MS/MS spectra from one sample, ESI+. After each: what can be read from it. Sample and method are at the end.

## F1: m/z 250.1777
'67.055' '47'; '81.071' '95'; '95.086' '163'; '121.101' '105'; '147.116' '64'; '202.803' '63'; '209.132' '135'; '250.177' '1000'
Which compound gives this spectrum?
Composition C13H25NNaO2+; not identified further. Another ion of the same compound would help confirm this. Retention time: 284 s.
Peak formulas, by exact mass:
67.055 C5H7+ (loss of C8H18NNaO2)
81.071 C6H9+ (loss of C7H16NNaO2)
95.086 C7H11+ (loss of C6H14NNaO2)
121.101 C9H13+ (loss of C4H12NNaO2)
147.116 C11H15+ (loss of C2H10NNaO2)
250.177 C13H25NNaO2+ precursor

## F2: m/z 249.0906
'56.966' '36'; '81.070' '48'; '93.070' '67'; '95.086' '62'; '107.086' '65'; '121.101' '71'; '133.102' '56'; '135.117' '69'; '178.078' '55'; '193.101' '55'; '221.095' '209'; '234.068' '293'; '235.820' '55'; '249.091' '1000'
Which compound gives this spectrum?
Composition C17H13O2+; not identified further. Retention time: 290 s.
Peak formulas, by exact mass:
178.078 C14H10+•
193.101 C15H13+ (loss of C2O2)
221.095 C16H13O+ (loss of CO)
234.068 C16H10O2+•
249.091 C17H13O2+ precursor

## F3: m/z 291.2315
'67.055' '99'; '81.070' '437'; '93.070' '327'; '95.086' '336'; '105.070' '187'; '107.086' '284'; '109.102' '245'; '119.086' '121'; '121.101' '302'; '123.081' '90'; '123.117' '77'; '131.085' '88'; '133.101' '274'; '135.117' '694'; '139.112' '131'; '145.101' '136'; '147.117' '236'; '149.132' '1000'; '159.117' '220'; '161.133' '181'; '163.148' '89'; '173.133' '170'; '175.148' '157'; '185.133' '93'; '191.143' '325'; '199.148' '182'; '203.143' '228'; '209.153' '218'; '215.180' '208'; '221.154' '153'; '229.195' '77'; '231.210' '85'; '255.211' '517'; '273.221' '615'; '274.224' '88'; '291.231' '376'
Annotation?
C19H31O2+; most likely C19H30O2 as [M+H]+. No structure assigned. Retention time: 293 s.
Possible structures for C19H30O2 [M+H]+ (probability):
androst-5-en-3beta,17beta-diol, CC12CCC(O)CC1=CCC1C2CCC2(C)C(O)CCC12, p=0.11
other, p=0.89
Peak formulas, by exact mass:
67.055 C5H7+
81.070 C6H9+
93.070 C7H9+ (loss of C12H22O2)
95.086 C7H11+ (loss of C12H20O2)
105.070 C8H9+ (loss of C11H22O2)
107.086 C8H11+ (loss of C11H20O2)
109.102 C8H13+ (loss of C11H18O2)
119.086 C9H11+ (loss of C10H20O2)
121.101 C9H13+ (loss of C10H18O2)
123.081 C8H11O+ (loss of C11H20O)
123.117 C9H15+ (loss of C10H16O2)
131.085 C10H11+ (loss of C9H20O2)
133.101 C10H13+ (loss of C9H18O2)
135.117 C10H15+ (loss of C9H16O2)
139.112 C9H15O+ (loss of C10H16O)
145.101 C11H13+ (loss of C8H18O2)
147.117 C11H15+ (loss of C8H16O2)
149.132 C11H17+ (loss of C8H14O2)
159.117 C12H15+ (loss of C7H16O2)
161.133 C12H17+ (loss of C7H14O2)
163.148 C12H19+ (loss of C7H12O2)
173.133 C13H17+ (loss of C6H14O2)
175.148 C13H19+ (loss of C6H12O2)
191.143 C13H19O+ (loss of C6H12O)
203.143 C14H19O+ (loss of C5H12O)
209.153 C13H21O2+ (loss of C6H10)
215.180 C16H23+ (loss of C3H8O2)
221.154 C14H21O2+ (loss of C5H10)
229.195 C17H25+ (loss of C2H6O2)
231.210 C17H27+ (loss of C2H4O2)
255.211 C19H27+ (loss of 2 H2O)
273.221 C19H29O+ (loss of H2O)
291.231 C19H31O2+ precursor

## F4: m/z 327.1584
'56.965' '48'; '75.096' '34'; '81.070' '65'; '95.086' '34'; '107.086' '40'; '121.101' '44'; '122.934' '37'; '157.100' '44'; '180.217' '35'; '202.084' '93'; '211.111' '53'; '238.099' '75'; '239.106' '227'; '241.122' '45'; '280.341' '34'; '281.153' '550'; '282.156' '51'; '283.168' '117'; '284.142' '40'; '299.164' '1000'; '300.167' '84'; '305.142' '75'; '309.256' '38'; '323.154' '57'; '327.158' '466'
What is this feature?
Composition C20H23O4+; not identified further. Retention time: 320 s.
Possible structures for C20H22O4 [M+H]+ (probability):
triptonolide, CC(C)c1ccc2c(c1O)C(=O)CC1C3=C(CCC21C)C(=O)OC3, p=0.24
CC(C)C1=CC2=CC3OC(=O)C4(C)CCC=C(C2=C(O)C1=O)C34C, p=0.11
CC(C)c1cc2c(cc1O)C1(C)CCCC3(C)C(=O)OC(=C31)C2=O, p=0.09
Triptoquinonide, CC(C)C1=CC(=O)C2=C(CCC3C4=C(CCC23C)C(=O)OC4)C1=O, p=0.05
other, p=0.51
Peak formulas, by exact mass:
81.070 C6H9+
107.086 C8H11+
121.101 C9H13+
157.100 C12H13+ (loss of C8H10O4)
211.111 C15H15O+ (loss of C5H8O3)
241.122 C16H17O2+ (loss of C4H6O2)
281.153 C19H21O2+ (loss of CH2O2)
299.164 C19H23O3+ (loss of CO)
327.158 C20H23O4+ precursor

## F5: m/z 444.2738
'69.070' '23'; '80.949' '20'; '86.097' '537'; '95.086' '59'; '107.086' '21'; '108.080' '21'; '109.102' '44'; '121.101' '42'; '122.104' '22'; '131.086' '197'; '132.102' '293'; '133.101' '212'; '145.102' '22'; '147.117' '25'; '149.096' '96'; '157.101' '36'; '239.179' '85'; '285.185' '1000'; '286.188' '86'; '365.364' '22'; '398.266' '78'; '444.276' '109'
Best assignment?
C26H38NO5+; most likely C26H37NO5 as [M+H]+. No structure assigned. Likely class: Prenol lipids. Retention time: 326 s.
Possible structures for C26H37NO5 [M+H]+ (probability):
CCC(C)C(NC(=O)C(C)c1ccc2c(c1)CCC1C(C)(C(=O)O)CCCC21C)C(=O)O (in silico), p=0.10
other, p=0.90
Peak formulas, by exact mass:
86.097 C5H12N+
95.086 C7H11+
109.102 C8H13+
121.101 C9H13+
131.086 C10H11+
132.102 C6H14NO2+
133.101 C10H13+
149.096 C10H13O+
239.179 C18H23+
285.185 C19H25O2+ (loss of C7H13NO3)
444.276 C26H38NO5+ precursor

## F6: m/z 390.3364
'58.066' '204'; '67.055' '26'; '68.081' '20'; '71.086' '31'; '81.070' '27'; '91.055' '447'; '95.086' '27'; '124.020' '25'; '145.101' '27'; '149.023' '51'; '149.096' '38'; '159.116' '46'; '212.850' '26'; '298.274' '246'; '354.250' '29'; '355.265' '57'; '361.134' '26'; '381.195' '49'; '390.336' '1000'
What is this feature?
C25H44NO2+; most likely C25H44NO2 as [M]+. No structure assigned. Retention time: 334 s.
Possible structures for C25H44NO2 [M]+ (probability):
C[N+](C)(CCCCCCCCCCCCCCCC(=O)O)Cc1ccccc1 (in silico), p=0.20
COC(=O)CCCCCCCCCCCCCC[N+](C)(C)Cc1ccccc1 (in silico), p=0.03
other, p=0.77
Peak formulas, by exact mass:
58.066 C3H8N+
67.055 C5H7+
71.086 C5H11+
81.070 C6H9+
91.055 C7H7+
95.086 C7H11+
145.101 C11H13+
149.096 C10H13O+
159.116 C12H15+
298.274 C18H36NO2+ (loss of C7H8)
390.336 C25H44NO2+ precursor

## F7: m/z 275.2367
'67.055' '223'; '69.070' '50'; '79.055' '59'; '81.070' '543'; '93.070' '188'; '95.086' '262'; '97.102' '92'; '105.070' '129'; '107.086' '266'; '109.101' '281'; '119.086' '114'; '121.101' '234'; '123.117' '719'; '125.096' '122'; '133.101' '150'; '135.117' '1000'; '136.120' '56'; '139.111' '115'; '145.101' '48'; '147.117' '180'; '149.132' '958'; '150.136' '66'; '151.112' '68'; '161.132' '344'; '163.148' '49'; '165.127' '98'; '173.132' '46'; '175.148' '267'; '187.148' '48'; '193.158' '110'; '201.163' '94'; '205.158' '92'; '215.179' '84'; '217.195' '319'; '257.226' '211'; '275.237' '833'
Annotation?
Composition C19H31O+; not identified further. Retention time: 351 s.
Peak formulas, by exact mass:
67.055 C5H7+
69.070 C5H9+
79.055 C6H7+ (loss of C13H24O)
81.070 C6H9+ (loss of C13H22O)
93.070 C7H9+ (loss of C12H22O)
95.086 C7H11+ (loss of C12H20O)
97.102 C7H13+ (loss of C12H18O)
105.070 C8H9+ (loss of C11H22O)
107.086 C8H11+ (loss of C11H20O)
109.101 C8H13+ (loss of C11H18O)
119.086 C9H11+ (loss of C10H20O)
121.101 C9H13+ (loss of C10H18O)
123.117 C9H15+ (loss of C10H16O)
125.096 C8H13O+ (loss of C11H18)
133.101 C10H13+ (loss of C9H18O)
135.117 C10H15+ (loss of C9H16O)
139.111 C9H15O+ (loss of C10H16)
145.101 C11H13+ (loss of C8H18O)
147.117 C11H15+ (loss of C8H16O)
149.132 C11H17+ (loss of C8H14O)
151.112 C10H15O+ (loss of C9H16)
161.132 C12H17+ (loss of C7H14O)
163.148 C12H19+ (loss of C7H12O)
165.127 C11H17O+ (loss of C8H14)
173.132 C13H17+ (loss of C6H14O)
175.148 C13H19+ (loss of C6H12O)
187.148 C14H19+ (loss of C5H12O)
193.158 C13H21O+ (loss of C6H10)
201.163 C15H21+ (loss of C4H10O)
205.158 C14H21O+ (loss of C5H10)
215.179 C16H23+ (loss of C3H8O)
217.195 C16H25+ (loss of C3H6O)
257.226 C19H29+ (loss of H2O)
275.237 C19H31O+ precursor

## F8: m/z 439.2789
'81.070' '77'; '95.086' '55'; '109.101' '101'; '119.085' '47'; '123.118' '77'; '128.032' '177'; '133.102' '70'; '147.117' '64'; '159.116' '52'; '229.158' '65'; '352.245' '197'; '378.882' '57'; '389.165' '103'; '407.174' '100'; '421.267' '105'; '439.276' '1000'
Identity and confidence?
C21H40N2NaO6+; most likely C21H40N2O6 as [M+Na]+. No structure assigned. Retention time: 361 s.
Peak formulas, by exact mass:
81.070 C6H9+
95.086 C7H11+
109.101 C8H13+
119.085 C9H11+
123.118 C9H15+
128.032 C3H7NNaO3+
133.102 C10H13+
147.117 C11H15+
159.116 C12H15+
352.245 C18H35NNaO4+ (loss of C3H5NO2)
421.267 C21H38N2NaO5+ (loss of H2O)
439.276 C21H40N2NaO6+ precursor

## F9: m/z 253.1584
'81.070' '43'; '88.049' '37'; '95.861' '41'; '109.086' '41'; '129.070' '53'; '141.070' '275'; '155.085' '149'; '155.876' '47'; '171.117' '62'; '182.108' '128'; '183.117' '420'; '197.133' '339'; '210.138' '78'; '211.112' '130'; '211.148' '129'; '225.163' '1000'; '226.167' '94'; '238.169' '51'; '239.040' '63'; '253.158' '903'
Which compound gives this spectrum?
Tentative composition C18H21O+. Retention time: 363 s.
Peak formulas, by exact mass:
81.070 C6H9+ (loss of C12H12O)
129.070 C10H9+ (loss of C8H12O)
141.070 C11H9+ (loss of C7H12O)
155.085 C12H11+ (loss of C6H10O)
171.117 C13H15+ (loss of C5H6O)
182.108 C14H14+•
183.117 C14H15+ (loss of C4H6O)
197.133 C15H17+ (loss of C3H4O)
211.112 C15H15O+ (loss of C3H6)
211.148 C16H19+ (loss of C2H2O)
225.163 C17H21+ (loss of CO)
253.158 C18H21O+ precursor

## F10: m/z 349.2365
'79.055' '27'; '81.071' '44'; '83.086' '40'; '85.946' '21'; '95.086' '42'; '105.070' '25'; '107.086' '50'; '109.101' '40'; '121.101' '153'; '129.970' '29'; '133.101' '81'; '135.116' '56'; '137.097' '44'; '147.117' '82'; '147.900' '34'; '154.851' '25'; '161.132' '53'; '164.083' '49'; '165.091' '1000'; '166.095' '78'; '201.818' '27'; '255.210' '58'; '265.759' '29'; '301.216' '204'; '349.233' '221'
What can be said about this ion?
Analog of 5'-Carboxy-alpha-chromanol (Cc1c(C)c2c(c(C)c1O)CCC(C)(CCCC(C)C(=O)O)O2); mass difference +28.0313, +C2H4. Formula C21H32O4, [M+H]+. The link is tentative. Retention time: 367 s.
Peak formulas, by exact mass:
81.071 C6H9+
83.086 C6H11+
95.086 C7H11+
105.070 C8H9+
107.086 C8H11+
109.101 C8H13+
121.101 C9H13+
133.101 C10H13+
135.116 C10H15+
137.097 C9H13O+
147.117 C11H15+
161.132 C12H17+ (loss of C9H16O4)
165.091 C10H13O2+ (loss of C11H20O2)

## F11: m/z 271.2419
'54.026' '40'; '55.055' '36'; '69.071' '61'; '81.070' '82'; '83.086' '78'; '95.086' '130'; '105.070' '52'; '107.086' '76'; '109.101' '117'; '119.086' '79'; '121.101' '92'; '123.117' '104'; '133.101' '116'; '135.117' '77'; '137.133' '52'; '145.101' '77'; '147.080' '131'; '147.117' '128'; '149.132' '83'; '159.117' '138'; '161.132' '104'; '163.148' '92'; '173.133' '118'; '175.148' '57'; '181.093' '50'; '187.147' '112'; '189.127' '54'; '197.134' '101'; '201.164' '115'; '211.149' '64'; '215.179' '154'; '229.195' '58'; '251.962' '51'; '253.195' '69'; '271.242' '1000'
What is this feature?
Composition C20H31+; not identified further. Retention time: 387 s.
Peak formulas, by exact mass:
55.055 C4H7+
69.071 C5H9+
81.070 C6H9+ (loss of C14H22)
83.086 C6H11+ (loss of C14H20)
95.086 C7H11+ (loss of C13H20)
105.070 C8H9+ (loss of C12H22)
107.086 C8H11+ (loss of C12H20)
109.101 C8H13+ (loss of C12H18)
119.086 C9H11+ (loss of C11H20)
121.101 C9H13+ (loss of C11H18)
123.117 C9H15+ (loss of C11H16)
133.101 C10H13+ (loss of C10H18)
135.117 C10H15+ (loss of C10H16)
137.133 C10H17+ (loss of C10H14)
145.101 C11H13+ (loss of C9H18)
147.117 C11H15+ (loss of C9H16)
149.132 C11H17+ (loss of C9H14)
159.117 C12H15+ (loss of C8H16)
161.132 C12H17+ (loss of C8H14)
163.148 C12H19+ (loss of C8H12)
173.133 C13H17+ (loss of C7H14)
175.148 C13H19+ (loss of C7H12)
187.147 C14H19+ (loss of C6H12)
201.164 C15H21+ (loss of C5H10)
215.179 C16H23+ (loss of C4H8)
229.195 C17H25+ (loss of C3H6)
271.242 C20H31+ precursor

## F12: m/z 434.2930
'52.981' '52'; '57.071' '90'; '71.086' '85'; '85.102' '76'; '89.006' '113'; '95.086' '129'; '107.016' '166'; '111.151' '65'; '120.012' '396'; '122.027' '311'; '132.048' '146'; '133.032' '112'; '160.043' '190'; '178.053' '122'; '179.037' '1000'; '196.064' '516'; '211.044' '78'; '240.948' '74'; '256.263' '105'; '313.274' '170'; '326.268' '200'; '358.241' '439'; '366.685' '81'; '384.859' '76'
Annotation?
C22H44NO5S+; most likely C22H43NO5S as [M+H]+. No structure assigned. Likely class: Carboxylic acids and derivatives. Retention time: 405 s.
Possible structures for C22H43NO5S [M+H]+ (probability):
CCCCCCCCCCCCCCCC(=O)NC(CSCC(O)CO)C(=O)O, p=0.50
CCCCCCCCCCCCCCCC(=O)NC(CSC(CO)CO)C(=O)O, p=0.09
other, p=0.41
Peak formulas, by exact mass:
57.071 C4H9+
71.086 C5H11+
85.102 C6H13+
89.006 C3H5OS+
95.086 C7H11+
107.016 C3H7O2S+
120.012 C3H6NO2S+
122.027 C3H8NO2S+
132.048 C5H10NOS+
133.032 C5H9O2S+
160.043 C6H10NO2S+
178.053 C6H12NO3S+
179.037 C6H11O4S+
196.064 C6H14NO4S+
256.263 C16H34NO+ (loss of C6H10O4S)
313.274 C19H37O3+ (loss of C3H7NO2S)
326.268 C19H36NO3+ (loss of C3H8O2S)
358.241 C19H36NO3S+ (loss of C3H8O2)

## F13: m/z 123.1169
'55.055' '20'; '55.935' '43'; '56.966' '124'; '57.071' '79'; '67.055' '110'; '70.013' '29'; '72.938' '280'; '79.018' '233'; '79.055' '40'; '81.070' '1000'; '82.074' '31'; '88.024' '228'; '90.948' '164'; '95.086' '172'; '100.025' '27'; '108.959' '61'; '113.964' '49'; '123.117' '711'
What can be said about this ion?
Composition C9H15+; not identified further. Retention time: 447 s.
Peak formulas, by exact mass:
57.071 C4H9+ (loss of C5H6)
67.055 C5H7+ (loss of C4H8)
81.070 C6H9+ (loss of C3H6)
95.086 C7H11+ (loss of C2H4)
123.117 C9H15+ precursor

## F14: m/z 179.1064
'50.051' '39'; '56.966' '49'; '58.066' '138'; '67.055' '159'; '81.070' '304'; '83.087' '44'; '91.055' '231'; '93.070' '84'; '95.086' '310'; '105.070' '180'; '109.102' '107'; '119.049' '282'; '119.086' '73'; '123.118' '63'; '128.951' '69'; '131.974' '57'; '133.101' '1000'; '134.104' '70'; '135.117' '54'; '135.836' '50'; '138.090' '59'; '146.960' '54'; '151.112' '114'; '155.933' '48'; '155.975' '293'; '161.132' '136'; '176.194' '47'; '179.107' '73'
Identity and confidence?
C11H15O2+; most likely C11H14O2 as [M+H]+. No structure assigned. Retention time: 449 s.
Peak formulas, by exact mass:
67.055 C5H7+ (loss of C6H8O2)
81.070 C6H9+ (loss of C5H6O2)
91.055 C7H7+ (loss of C4H8O2)
93.070 C7H9+ (loss of C4H6O2)
95.086 C7H11+ (loss of C4H4O2)
105.070 C8H9+ (loss of C3H6O2)
109.102 C8H13+ (loss of C3H2O2)
119.049 C8H7O+ (loss of C3H8O)
119.086 C9H11+ (loss of C2H4O2)
123.118 C9H15+ (loss of C2O2)
133.101 C10H13+ (loss of CH2O2)
135.117 C10H15+ (loss of CO2)
151.112 C10H15O+ (loss of CO)
179.107 C11H15O2+ precursor

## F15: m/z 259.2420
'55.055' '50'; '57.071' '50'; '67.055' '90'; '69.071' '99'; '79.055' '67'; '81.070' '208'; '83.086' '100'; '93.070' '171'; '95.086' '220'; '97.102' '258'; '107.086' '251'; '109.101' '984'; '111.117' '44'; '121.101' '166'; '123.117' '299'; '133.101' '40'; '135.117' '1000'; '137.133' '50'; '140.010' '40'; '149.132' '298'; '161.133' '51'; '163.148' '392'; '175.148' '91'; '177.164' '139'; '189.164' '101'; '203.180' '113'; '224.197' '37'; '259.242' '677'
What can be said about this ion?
Composition C19H31+; not identified further. Retention time: 468 s.
Peak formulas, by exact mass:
55.055 C4H7+
57.071 C4H9+
67.055 C5H7+ (loss of C14H24)
69.071 C5H9+ (loss of C14H22)
79.055 C6H7+ (loss of C13H24)
81.070 C6H9+ (loss of C13H22)
83.086 C6H11+ (loss of C13H20)
93.070 C7H9+ (loss of C12H22)
95.086 C7H11+ (loss of C12H20)
97.102 C7H13+ (loss of C12H18)
107.086 C8H11+ (loss of C11H20)
109.101 C8H13+ (loss of C11H18)
111.117 C8H15+ (loss of C11H16)
121.101 C9H13+ (loss of C10H18)
123.117 C9H15+ (loss of C10H16)
133.101 C10H13+ (loss of C9H18)
135.117 C10H15+ (loss of C9H16)
137.133 C10H17+ (loss of C9H14)
149.132 C11H17+ (loss of C8H14)
161.133 C12H17+ (loss of C7H14)
163.148 C12H19+ (loss of C7H12)
175.148 C13H19+ (loss of C6H12)
177.164 C13H21+ (loss of C6H10)
189.164 C14H21+ (loss of C5H10)
203.180 C15H23+ (loss of C4H8)
259.242 C19H31+ precursor

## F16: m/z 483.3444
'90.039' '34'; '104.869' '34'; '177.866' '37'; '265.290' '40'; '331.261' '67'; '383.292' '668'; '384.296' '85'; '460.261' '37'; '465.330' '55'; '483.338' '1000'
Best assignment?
Unknown. Retention time: 472 s.

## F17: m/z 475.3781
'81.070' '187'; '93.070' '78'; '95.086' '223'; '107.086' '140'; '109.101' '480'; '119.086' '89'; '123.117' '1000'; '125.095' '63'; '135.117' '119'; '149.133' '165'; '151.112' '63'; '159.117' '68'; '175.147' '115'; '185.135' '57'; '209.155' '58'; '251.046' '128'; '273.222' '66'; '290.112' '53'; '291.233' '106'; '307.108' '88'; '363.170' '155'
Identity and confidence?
Composition C30H51O4+; not identified further. Retention time: 475 s.
Peak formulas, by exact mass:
81.070 C6H9+
93.070 C7H9+
95.086 C7H11+
107.086 C8H11+
109.101 C8H13+
119.086 C9H11+
123.117 C9H15+
125.095 C8H13O+
135.117 C10H15+
149.133 C11H17+
151.112 C10H15O+
159.117 C12H15+
175.147 C13H19+
273.222 C19H29O+

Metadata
Organism or sample type: Rattus norvegicus
MS platform: Q Exactive
Study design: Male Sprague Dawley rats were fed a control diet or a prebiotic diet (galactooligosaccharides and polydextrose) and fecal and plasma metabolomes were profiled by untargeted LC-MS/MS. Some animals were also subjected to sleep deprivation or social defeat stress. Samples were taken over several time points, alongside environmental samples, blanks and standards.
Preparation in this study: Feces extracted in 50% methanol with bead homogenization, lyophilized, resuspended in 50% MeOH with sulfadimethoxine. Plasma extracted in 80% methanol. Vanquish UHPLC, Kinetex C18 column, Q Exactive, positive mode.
Treatment: prebiotic diet (GOS and polydextrose)
Material: feces
Latitude and longitude as deposited: 42.06 N, 87.67 W
Extract: methanol-water methanol-water (1:1)
Method: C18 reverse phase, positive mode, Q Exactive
Strain: Sprague Dawley
Time: time point 2
Data set: ONR Primary - Stool and Plasma
